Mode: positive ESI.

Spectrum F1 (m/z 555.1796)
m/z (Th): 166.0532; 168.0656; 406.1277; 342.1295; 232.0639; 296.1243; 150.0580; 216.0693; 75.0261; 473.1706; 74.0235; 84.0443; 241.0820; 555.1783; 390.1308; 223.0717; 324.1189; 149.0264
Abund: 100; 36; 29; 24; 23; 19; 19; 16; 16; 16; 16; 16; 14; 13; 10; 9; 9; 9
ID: Ion C20H35N4O10S2+, likely [M+H]+ of C20H34N4O10S2; structure open. Class: Carboxylic acids and derivatives. It comes off at 124 s.
Peaks:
- 74.0235: C2H4NO2+
- 75.0261: C3H7S+
- 84.0443: C4H6NO+
- 149.0264: C5H9O3S+
- 150.0580: C5H12NO2S+
- 166.0532: C5H12NO3S+
- 168.0656: C8H10NO3+
- 216.0693: C9H14NO3S+
- 223.0717: C10H11N2O4+
- 232.0639: C9H14NO4S+
- 406.1277: C15H24N3O8S+ loss of C5H11NO2S
- 473.1706: C19H29N4O8S+ loss of CH6O2S
- 555.1783: precursor

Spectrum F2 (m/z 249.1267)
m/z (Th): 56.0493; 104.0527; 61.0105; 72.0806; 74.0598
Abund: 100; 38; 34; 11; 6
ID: Formula C10H20N2O3S, ion [M+H]+. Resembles met-val (CSCCC(N)C(=O)NC(C(=O)O)C(C)C) but not peak for peak; possibly an isomer. (Carboxylic acids and derivatives). It comes off at 124 s.
Peaks:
- 56.0493: C3H6N+ loss of C7H15NO3S
- 61.0105: C2H5S+ loss of C8H16N2O3
- 72.0806: C4H10N+ loss of C6H11NO3S
- 74.0598: C3H8NO+ loss of C7H13NO2S
- 104.0527: C4H10NS+ loss of C6H11NO3

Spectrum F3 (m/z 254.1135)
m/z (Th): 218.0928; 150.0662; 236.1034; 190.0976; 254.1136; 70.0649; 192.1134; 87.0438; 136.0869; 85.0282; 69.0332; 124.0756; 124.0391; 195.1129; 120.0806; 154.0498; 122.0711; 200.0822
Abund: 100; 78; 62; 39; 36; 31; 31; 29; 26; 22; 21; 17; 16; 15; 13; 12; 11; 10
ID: Ion C11H16N3O4+, likely [M+H]+ of C11H15N3O4; structure open. It comes off at 127 s.
Peaks:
- 69.0332: C4H5O+ loss of C7H11N3O3
- 70.0649: C4H8N+ loss of C7H8N2O4
- 85.0282: C4H5O2+ loss of C7H11N3O2
- 87.0438: C4H7O2+ loss of C7H9N3O2
- 120.0806: C8H10N+ loss of C3H6N2O4
- 122.0711: C6H8N3+ loss of C5H8O4
- 124.0391: C6H6NO2+ loss of C5H10N2O2
- 124.0756: C7H10NO+ loss of C4H6N2O3
- 136.0869: C7H10N3+ loss of C4H6O4
- 150.0662: C7H8N3O+ loss of C4H8O3
- 154.0498: C7H8NO3+ loss of C4H8N2O
- 190.0976: C10H12N3O+ loss of CH2O2 + H2O
- 192.1134: C10H14N3O+ loss of CH2O3
- 195.1129: C10H15N2O2+ loss of CHNO2
- 200.0822: C11H10N3O+ loss of 3 H2O
- 218.0928: C11H12N3O2+ loss of 2 H2O
- 236.1034: C11H14N3O3+ loss of H2O
- 254.1136: precursor

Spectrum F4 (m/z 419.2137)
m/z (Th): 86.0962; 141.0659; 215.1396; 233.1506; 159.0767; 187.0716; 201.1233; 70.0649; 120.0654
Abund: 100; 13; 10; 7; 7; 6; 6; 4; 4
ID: Ion C17H31N4O8+, likely [M+H]+ of C17H30N4O8; structure open. Class: Polypeptides. It comes off at 126 s.
Peaks:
- 70.0649: C4H8N+
- 86.0962: C5H12N+
- 141.0659: C6H9N2O2+
- 159.0767: C6H11N2O3+
- 187.0716: C7H11N2O4+
- 201.1233: C9H17N2O3+
- 215.1396: C10H19N2O3+

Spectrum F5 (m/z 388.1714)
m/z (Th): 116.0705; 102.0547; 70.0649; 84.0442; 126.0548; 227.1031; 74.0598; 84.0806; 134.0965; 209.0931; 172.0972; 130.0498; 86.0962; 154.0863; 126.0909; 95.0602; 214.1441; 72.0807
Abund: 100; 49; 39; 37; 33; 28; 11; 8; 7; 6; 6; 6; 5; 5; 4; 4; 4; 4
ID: Ion C16H26N3O8+, likely [M+H]+ of C16H25N3O8; structure open. It comes off at 126 s.
Peaks:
- 70.0649: C4H8N+
- 74.0598: C3H8NO+
- 84.0442: C4H6NO+
- 84.0806: C5H10N+
- 86.0962: C5H12N+
- 102.0547: C4H8NO2+
- 116.0705: C5H10NO2+
- 126.0548: C6H8NO2+
- 126.0909: C7H12NO+
- 130.0498: C5H8NO3+
- 134.0965: C9H12N+
- 154.0863: C8H12NO2+
- 172.0972: C8H14NO3+
- 227.1031: C10H15N2O4+ loss of C6H11NO4

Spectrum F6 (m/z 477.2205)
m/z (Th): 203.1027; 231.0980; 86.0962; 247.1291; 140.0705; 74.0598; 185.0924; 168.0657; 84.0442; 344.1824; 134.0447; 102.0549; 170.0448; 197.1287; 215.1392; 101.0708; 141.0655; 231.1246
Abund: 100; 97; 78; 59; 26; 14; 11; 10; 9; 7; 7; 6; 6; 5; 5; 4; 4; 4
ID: Ion C19H33N4O10+, likely [M+H]+ of C19H32N4O10; structure open. Class: Polypeptides. It comes off at 125 s.
Peaks:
- 74.0598: C3H8NO+
- 84.0442: C4H6NO+
- 86.0962: C5H12N+
- 101.0708: C4H9N2O+
- 102.0549: C4H8NO2+
- 134.0447: C4H8NO4+
- 140.0705: C7H10NO2+
- 141.0655: C6H9N2O2+
- 168.0657: C8H10NO3+
- 170.0448: C7H8NO4+
- 185.0924: C8H13N2O3+
- 197.1287: C10H17N2O2+
- 203.1027: C8H15N2O4+
- 215.1392: C10H19N2O3+
- 231.0980: C9H15N2O5+
- 247.1291: C10H19N2O5+

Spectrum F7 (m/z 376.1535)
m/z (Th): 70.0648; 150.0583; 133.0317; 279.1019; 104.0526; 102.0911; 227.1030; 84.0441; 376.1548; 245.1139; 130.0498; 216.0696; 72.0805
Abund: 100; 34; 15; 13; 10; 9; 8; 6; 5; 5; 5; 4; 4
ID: Ion C15H26N3O6S+, likely [M+H]+ of C15H25N3O6S; structure open. Class: Carboxylic acids and derivatives. It comes off at 123 s.
Peaks:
- 70.0648: C4H8N+
- 84.0441: C4H6NO+
- 102.0911: C5H12NO+
- 104.0526: C4H10NS+
- 130.0498: C5H8NO3+
- 133.0317: C5H9O2S+
- 150.0583: C5H12NO2S+
- 216.0696: C9H14NO3S+ loss of C6H12N2O3
- 227.1030: C10H15N2O4+ loss of C5H11NO2S
- 245.1139: C10H17N2O5+ loss of C5H9NOS
- 376.1548: precursor
Ranked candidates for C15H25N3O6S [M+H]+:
- CSCCC(NC(=O)CCC(NC(=O)C1CCCN1)C(=O)O)C(=O)O (in silico) 0.21
- none of these 0.79

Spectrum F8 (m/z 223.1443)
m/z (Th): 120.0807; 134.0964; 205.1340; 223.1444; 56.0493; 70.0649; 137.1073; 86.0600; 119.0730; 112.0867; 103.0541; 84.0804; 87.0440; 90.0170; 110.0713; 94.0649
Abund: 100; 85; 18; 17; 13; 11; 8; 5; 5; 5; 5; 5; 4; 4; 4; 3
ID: The ion is C12H19N2O2+. It comes off at 124 s.
Peaks:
- 56.0493: C3H6N+ loss of C9H13NO2
- 70.0649: C4H8N+ loss of C8H11NO2
- 84.0804: C5H10N+ loss of C7H9NO2
- 86.0600: C4H8NO+ loss of C8H11NO
- 87.0440: C4H7O2+ loss of C8H12N2
- 103.0541: C8H7+ loss of C4H12N2O2
- 120.0807: C8H10N+ loss of C4H9NO2
- 134.0964: C9H12N+ loss of C3H7NO2
- 137.1073: C8H13N2+ loss of C4H6O2
- 205.1340: C12H17N2O+ loss of H2O
- 223.1444: precursor

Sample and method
Species: Amycolatopsis japonicum
Mass spectrometer: Orbitrap ID-X
Preparation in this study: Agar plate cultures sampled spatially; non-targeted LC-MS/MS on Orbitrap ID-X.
Genotype: EDDS gene deletion mutant
Setting: agar plate
Title: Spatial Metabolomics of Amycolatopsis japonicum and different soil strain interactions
